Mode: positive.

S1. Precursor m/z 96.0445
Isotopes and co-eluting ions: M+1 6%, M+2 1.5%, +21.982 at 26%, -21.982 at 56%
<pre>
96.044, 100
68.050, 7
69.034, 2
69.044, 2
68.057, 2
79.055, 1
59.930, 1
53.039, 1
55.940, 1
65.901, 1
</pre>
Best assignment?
Composition C5H6NO+; not identified further. Estimated probability 0.98. Retention 1.1 min. Energy setting: 32.
Ranked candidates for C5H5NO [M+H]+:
- 3-hydroxypyridine, Oc1cccnc1 0.07
- 4-Pyridinol, O=c1cc[nH]cc1 0.03
- not listed 0.90
Assigned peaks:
- 53.039 C4H5+ (loss of HNCO)
- 68.050 C4H6N+ (loss of CO)
- 69.034 C4H5O+ (loss of HCN)
- 96.044 C5H6NO+ (precursor)

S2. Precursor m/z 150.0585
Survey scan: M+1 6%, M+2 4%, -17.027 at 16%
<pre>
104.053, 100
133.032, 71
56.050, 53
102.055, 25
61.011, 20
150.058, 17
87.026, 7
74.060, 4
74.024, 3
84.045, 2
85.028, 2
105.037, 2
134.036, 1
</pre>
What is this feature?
Putatively Methionine (C5H11NO2S, [M+H]+): OC(=O)C(N)CCSC Stereochemistry is not determined. Belongs to Carboxylic acids and derivatives. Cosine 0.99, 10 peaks. Retention 1.1 min. Energy setting: 32.
Assigned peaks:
- 56.050 C3H6N+ (loss of C2H6O2S)
- 61.011 C2H5S+ (loss of C3H7NO2)
- 74.024 C2H4NO2+ (loss of C3H8S)
- 74.060 C3H8NO+ (loss of C2H4OS)
- 84.045 C4H6NO+ (loss of CH6OS)
- 85.028 C4H5O2+ (loss of CH7NS)
- 87.026 C4H7S+ (loss of CH5NO2)
- 102.055 C4H8NO2+ (loss of CH4S)
- 104.053 C4H10NS+ (loss of CH2O2)
- 105.037 C4H9OS+ (loss of CH3NO)
- 133.032 C5H9O2S+ (loss of NH3)
- 150.058 C5H12NO2S+ (precursor)

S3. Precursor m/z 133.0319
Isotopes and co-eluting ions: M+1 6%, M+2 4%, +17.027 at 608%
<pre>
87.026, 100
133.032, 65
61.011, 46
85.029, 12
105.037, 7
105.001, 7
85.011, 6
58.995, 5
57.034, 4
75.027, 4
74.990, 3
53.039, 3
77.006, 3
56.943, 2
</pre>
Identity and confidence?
Composition C5H9O2S+; not identified further. Likely class: Lactones. Estimated probability 1.00. Retention 1.1 min. Energy setting: 32.
Assigned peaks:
- 58.995 C2H3S+ (loss of C3H6O2)
- 61.011 C2H5S+ (loss of C3H4O2)
- 85.011 C4H5S+ (loss of CH4O2)
- 85.029 C4H5O2+ (loss of CH4S)
- 87.026 C4H7S+ (loss of CH2O2)
- 105.001 C3H5O2S+ (loss of C2H4)
- 105.037 C4H9OS+ (loss of CO)
- 133.032 C5H9O2S+ (precursor)

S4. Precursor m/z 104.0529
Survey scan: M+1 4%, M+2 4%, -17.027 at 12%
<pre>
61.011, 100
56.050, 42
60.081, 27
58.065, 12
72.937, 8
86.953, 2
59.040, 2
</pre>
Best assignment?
Composition C4H10NS+; not identified further. May be an in-source fragment. Estimated probability 1.00. Retention 1.1 min. Energy setting: 32.
Assigned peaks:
- 56.050 C3H6N+ (loss of CH4S)
- 58.065 C3H8N+ (loss of CH2S)
- 60.081 C3H10N+ (loss of CS)
- 61.011 C2H5S+ (loss of C2H5N)

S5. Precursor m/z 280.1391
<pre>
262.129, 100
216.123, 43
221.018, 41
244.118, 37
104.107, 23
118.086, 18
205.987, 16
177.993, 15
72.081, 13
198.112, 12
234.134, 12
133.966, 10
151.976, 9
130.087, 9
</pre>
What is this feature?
Ion C11H22NO7+, likely [M+H]+ of C11H21NO7; structure open. Likely class: Carboxylic acids and derivatives. Estimated probability 0.96. Retention 1.1 min. Energy setting: 32.
Ranked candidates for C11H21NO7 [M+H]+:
- N-(1-Deoxy-1-fructosyl)valine, CC(C)C(NCC1(O)OC(CO)C(O)C1O)C(=O)O 0.06
- N-(1-deoxy-fructopyranos-1-yl)-valine betaine, CC(C)C(NCC1(O)OCC(O)C(O)C1O)C(=O)O 0.06
- CC(C)C(NC(C=O)C(O)C(O)C(O)CO)C(=O)O 0.05
- CC(C)C(NCC(=O)C(O)C(O)C(O)CO)C(=O)O 0.05
- not listed 0.78
Assigned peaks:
- 72.081 C4H10N+
- 104.107 C5H14NO+ (loss of C6H8O6)
- 118.086 C5H12NO2+ (loss of C6H10O5)
- 130.087 C6H12NO2+ (loss of C5H10O5)
- 198.112 C10H16NO3+ (loss of CH6O4)
- 216.123 C10H18NO4+ (loss of CH2O2 + H2O)
- 234.134 C10H20NO5+ (loss of CH2O2)
- 244.118 C11H18NO5+ (loss of 2 H2O)
- 262.129 C11H20NO6+ (loss of H2O)

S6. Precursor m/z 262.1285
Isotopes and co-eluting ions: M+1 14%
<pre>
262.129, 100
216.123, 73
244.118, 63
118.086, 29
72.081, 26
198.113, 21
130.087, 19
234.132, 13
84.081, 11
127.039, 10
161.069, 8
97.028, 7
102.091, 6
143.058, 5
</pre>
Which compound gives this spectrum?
Composition C11H20NO6+; not identified further. Likely class: Carboxylic acids and derivatives. Estimated probability 1.00. Retention 1.1 min. Energy setting: 32.
Assigned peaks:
- 72.081 C4H10N+ (loss of C7H10O6)
- 84.081 C5H10N+ (loss of C6H10O6)
- 97.028 C5H5O2+ (loss of C6H15NO4)
- 102.091 C5H12NO+ (loss of C6H8O5)
- 118.086 C5H12NO2+ (loss of C6H8O4)
- 127.039 C6H7O3+ (loss of C5H13NO3)
- 130.087 C6H12NO2+ (loss of C5H8O4)
- 198.113 C10H16NO3+ (loss of CH2O2 + H2O)
- 216.123 C10H18NO4+ (loss of CH2O2)
- 244.118 C11H18NO5+ (loss of H2O)
- 262.129 C11H20NO6+ (precursor)

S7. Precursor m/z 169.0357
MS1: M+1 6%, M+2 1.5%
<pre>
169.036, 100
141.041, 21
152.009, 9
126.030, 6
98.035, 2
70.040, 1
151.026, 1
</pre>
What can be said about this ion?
[M+H]+ of Uric acid (C5H4N4O3); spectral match. O=c1[nH]c(=O)c2[nH]c(=O)[nH]c2[nH]1. Compound class: Imidazopyrimidines. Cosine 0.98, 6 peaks. Retention 1.2 min. Energy setting: 32.
Assigned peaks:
- 98.035 C3H4N3O+ (loss of C2HNO2)
- 126.030 C4H4N3O2+ (loss of HNCO)
- 141.041 C4H5N4O2+ (loss of CO)
- 151.026 C5H3N4O2+ (loss of H2O)
- 169.036 C5H5N4O3+ (precursor)

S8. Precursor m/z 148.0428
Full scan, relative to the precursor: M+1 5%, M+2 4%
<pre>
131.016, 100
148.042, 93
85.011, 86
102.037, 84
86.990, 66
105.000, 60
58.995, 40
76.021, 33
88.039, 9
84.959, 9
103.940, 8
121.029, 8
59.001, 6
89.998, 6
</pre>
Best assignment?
Composition C5H10NO2S+; not identified further. Likely class: Carboxylic acids and derivatives. Estimated probability 1.00. Retention 1.2 min. Energy setting: 32.
Assigned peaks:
- 58.995 C2H3S+ (loss of C3H7NO2)
- 76.021 C2H6NS+ (loss of C3H4O2)
- 85.011 C4H5S+ (loss of CH5NO2)
- 86.990 C3H3OS+ (loss of C2H7NO)
- 88.039 C3H6NO2+ (loss of C2H4S)
- 102.037 C4H8NS+ (loss of CH2O2)
- 105.000 C3H5O2S+ (loss of C2H5N)
- 131.016 C5H7O2S+ (loss of NH3)
- 148.042 C5H10NO2S+ (precursor)

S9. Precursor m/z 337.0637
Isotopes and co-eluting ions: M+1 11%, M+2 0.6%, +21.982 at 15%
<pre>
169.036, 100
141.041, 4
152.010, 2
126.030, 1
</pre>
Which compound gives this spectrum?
Composition C10H9N8O6+; not identified further. Estimated probability 0.96. Retention 1.2 min. Energy setting: 32.
Assigned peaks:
- 169.036 C5H5N4O3+ (loss of C5H4N4O3)

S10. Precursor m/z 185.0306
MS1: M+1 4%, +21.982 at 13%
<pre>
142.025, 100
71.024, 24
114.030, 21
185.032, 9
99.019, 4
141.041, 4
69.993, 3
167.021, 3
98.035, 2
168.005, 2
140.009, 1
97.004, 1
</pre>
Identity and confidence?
Ion C5H5N4O4+, likely [M+H]+ of C5H4N4O4; structure open. Likely class: Imidazopyrimidines. Estimated probability 0.98. Retention 1.2 min. Energy setting: 32.
Ranked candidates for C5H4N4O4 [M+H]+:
- 5-Hydroxyisourate, O=C1N=C(O)C2(O)NC(O)=NC2=N1 0.36
- 1,3,6,8-Tetraazaspiro[4.4]nonane-2,4,7,9-tetrone, O=C1NC(=O)C2(N1)NC(=O)NC2=O 0.22
- 4-hydroxy-3,9-dihydropurine-2,6,8-trione, O=C1N=C2C(=O)NC(=O)NC2(O)N1 0.10
- O=C1NC(=O)C23NC(=O)NC2(N1)O3 0.07
- 8,8-dihydroxy-3H-purine-2,6-dione, O=c1[nH]c(=O)c2c([nH]1)=NC(O)(O)N=2 0.07
- not listed 0.18
Assigned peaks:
- 71.024 C2H3N2O+ (loss of C3H2N2O3)
- 99.019 C3H3N2O2+ (loss of C2H2N2O2)
- 114.030 C3H4N3O2+ (loss of C2HNO2)
- 142.025 C4H4N3O3+ (loss of HNCO)
- 185.032 C5H5N4O4+ (precursor)

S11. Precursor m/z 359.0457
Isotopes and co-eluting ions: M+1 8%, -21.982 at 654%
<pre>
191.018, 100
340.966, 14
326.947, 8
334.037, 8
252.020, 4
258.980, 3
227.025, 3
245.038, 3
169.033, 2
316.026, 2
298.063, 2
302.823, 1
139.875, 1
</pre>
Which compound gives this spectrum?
Composition C10H8N8NaO6+; not identified further. Another ion of the same compound would help confirm this. Estimated probability 0.94. Retention 1.2 min. Energy setting: 32.
Assigned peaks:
- 191.018 C5H4N4NaO3+ (loss of C5H4N4O3)

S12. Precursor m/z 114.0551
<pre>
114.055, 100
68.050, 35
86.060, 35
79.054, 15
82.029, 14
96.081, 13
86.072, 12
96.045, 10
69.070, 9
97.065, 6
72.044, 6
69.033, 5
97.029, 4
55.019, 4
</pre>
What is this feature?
Ion C5H8NO2+, likely [M+H]+ of C5H7NO2; structure open. Estimated probability 0.96. Retention 1.4 min. Energy setting: 32.
Ranked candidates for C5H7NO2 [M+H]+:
- N-Methylsuccinimide, CN1C(=O)CCC1=O 0.12
- not listed 0.88
Assigned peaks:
- 68.050 C4H6N+ (loss of CH2O2)
- 69.033 C4H5O+ (loss of CH3NO)
- 72.044 C3H6NO+ (loss of C2H2O)
- 82.029 C4H4NO+ (loss of CH4O)
- 86.060 C4H8NO+ (loss of CO)
- 96.045 C5H6NO+ (loss of H2O)
- 97.029 C5H5O2+ (loss of NH3)
- 114.055 C5H8NO2+ (precursor)

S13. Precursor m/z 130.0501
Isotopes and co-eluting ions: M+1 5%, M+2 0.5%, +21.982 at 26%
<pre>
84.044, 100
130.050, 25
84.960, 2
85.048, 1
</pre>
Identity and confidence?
Composition C5H8NO3+; not identified further. May be an in-source fragment. Estimated probability 1.00. Retention 1.4 min. Energy setting: 32.
Assigned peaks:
- 84.044 C4H6NO+ (loss of CH2O2)
- 130.050 C5H8NO3+ (precursor)

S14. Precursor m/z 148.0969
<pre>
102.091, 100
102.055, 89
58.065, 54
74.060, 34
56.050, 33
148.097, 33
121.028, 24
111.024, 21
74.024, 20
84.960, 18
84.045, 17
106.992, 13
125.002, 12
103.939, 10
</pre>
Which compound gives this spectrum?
Composition C6H14NO3+; not identified further. Likely class: Carboxylic acids and derivatives. Estimated probability 1.00. Retention 1.4 min. Energy setting: 32.
Assigned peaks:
- 56.050 C3H6N+ (loss of C3H8O3)
- 58.065 C3H8N+ (loss of C3H6O3)
- 74.024 C2H4NO2+ (loss of C4H10O)
- 74.060 C3H8NO+ (loss of C3H6O2)
- 84.045 C4H6NO+ (loss of C2H8O2)
- 102.055 C4H8NO2+ (loss of C2H6O)
- 102.091 C5H12NO+ (loss of CH2O2)
- 148.097 C6H14NO3+ (precursor)

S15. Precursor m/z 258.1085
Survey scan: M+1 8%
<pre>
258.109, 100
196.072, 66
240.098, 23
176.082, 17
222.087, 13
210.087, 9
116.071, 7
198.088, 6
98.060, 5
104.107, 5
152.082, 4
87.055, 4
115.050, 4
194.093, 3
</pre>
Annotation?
Ion C10H16N3O5+, likely [M+H]+ of C10H15N3O5; structure open. Estimated probability 0.90. Retention 1.5 min. Energy setting: 32.
Assigned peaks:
- 87.055 C3H7N2O+ (loss of C7H9NO4)
- 98.060 C5H8NO+ (loss of C5H8N2O4)
- 115.050 C4H7N2O2+ (loss of C6H9NO3)
- 116.071 C5H10NO2+ (loss of C5H6N2O3)
- 152.082 C7H10N3O+ (loss of C3H6O4)
- 176.082 C9H10N3O+ (loss of CH6O4)
- 196.072 C8H10N3O3+ (loss of C2H6O2)
- 198.088 C8H12N3O3+ (loss of C2H4O2)
- 210.087 C9H12N3O3+ (loss of CH4O2)
- 222.087 C10H12N3O3+ (loss of 2 H2O)
- 240.098 C10H14N3O4+ (loss of H2O)
- 258.109 C10H16N3O5+ (precursor)

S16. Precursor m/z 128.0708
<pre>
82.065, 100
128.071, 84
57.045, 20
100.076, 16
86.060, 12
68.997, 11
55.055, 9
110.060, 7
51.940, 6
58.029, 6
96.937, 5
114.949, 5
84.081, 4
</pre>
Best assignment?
Composition C6H10NO2+; not identified further. Estimated probability 1.00. Retention 1.5 min. Energy setting: 32.
Ranked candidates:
- O=C(O)C1=NCCCC1 as [M+H]+ 0.25
- Isoguvacine, O=C(O)C1=CCNCC1 as [M+H]+ 0.07
- O=C(O)C1CCC(O)CN1 as [M+H-H2O]+ 0.04
- 4-Methylene-proline, C=C1CNC(C(=O)O)C1 as [M+H]+ 0.04
- not listed 0.60
Assigned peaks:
- 55.055 C4H7+ (loss of C2H3NO2)
- 58.029 C2H4NO+ (loss of C4H6O)
- 68.997 C3HO2+ (loss of C3H9N)
- 82.065 C5H8N+ (loss of CH2O2)
- 84.081 C5H10N+ (loss of CO2)
- 86.060 C4H8NO+ (loss of C2H2O)
- 100.076 C5H10NO+ (loss of CO)
- 110.060 C6H8NO+ (loss of H2O)
- 128.071 C6H10NO2+ (precursor)

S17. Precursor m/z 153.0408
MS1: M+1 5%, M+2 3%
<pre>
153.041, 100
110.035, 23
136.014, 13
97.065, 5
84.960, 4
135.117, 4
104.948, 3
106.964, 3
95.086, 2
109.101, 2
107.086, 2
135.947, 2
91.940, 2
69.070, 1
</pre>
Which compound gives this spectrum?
Composition C5H5N4O2+; not identified further. Estimated probability 0.92. Retention 1.5 min. Energy setting: 32.
Ranked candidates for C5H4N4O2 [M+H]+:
- Oxypurinol, O=c1nc2[nH][nH]cc-2c(=O)[nH]1 0.26
- 7-hydroxy-1H-purin-6-one, O=c1[nH]cnc2ncn(O)c12 0.05
- not listed 0.69
Assigned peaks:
- 110.035 C4H4N3O+ (loss of HNCO)
- 153.041 C5H5N4O2+ (precursor)

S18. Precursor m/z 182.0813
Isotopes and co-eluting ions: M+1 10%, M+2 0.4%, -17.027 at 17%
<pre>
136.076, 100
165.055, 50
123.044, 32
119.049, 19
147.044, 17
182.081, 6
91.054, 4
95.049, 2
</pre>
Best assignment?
Neutral formula C9H11NO3 ([M+H]+); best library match Tyrosine, SMILES NC(Cc1ccc(O)cc1)C(=O)O. (Organic acids and derivatives / Carboxylic acids and derivatives). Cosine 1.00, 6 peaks. Retention 1.6 min. Energy setting: 32.
Assigned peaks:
- 91.054 C7H7+ (loss of C2H5NO3)
- 95.049 C6H7O+ (loss of C3H5NO2)
- 119.049 C8H7O+ (loss of CH5NO2)
- 123.044 C7H7O2+ (loss of C2H5NO)
- 136.076 C8H10NO+ (loss of CH2O2)
- 147.044 C9H7O2+ (loss of H2O + NH3)
- 165.055 C9H9O3+ (loss of NH3)
- 182.081 C9H12NO3+ (precursor)

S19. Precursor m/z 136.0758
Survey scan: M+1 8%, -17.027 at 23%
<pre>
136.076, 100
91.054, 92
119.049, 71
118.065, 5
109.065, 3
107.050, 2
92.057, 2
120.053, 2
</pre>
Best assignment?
Composition C8H10NO+; not identified further. May be an in-source fragment. Estimated probability 1.00. Retention 1.6 min. Energy setting: 32.
Assigned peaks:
- 91.054 C7H7+ (loss of CH3NO)
- 118.065 C8H8N+ (loss of H2O)
- 119.049 C8H7O+ (loss of NH3)
- 136.076 C8H10NO+ (precursor)

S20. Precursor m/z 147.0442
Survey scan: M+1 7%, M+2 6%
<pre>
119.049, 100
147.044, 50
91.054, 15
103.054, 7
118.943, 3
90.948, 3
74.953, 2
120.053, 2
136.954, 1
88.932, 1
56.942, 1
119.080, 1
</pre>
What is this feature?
Composition C9H7O2+; not identified further. May be an in-source fragment. Estimated probability 1.00. Possibly an in-source product of S18. Retention 1.6 min. Energy setting: 32.
Assigned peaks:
- 91.054 C7H7+ (loss of C2O2)
- 103.054 C8H7+ (loss of CO2)
- 119.049 C8H7O+ (loss of CO)
- 147.044 C9H7O2+ (precursor)

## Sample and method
Source: Homo sapiens
Mass spectrometer: Thermo Q Exactive HF-X Orbitrap
Study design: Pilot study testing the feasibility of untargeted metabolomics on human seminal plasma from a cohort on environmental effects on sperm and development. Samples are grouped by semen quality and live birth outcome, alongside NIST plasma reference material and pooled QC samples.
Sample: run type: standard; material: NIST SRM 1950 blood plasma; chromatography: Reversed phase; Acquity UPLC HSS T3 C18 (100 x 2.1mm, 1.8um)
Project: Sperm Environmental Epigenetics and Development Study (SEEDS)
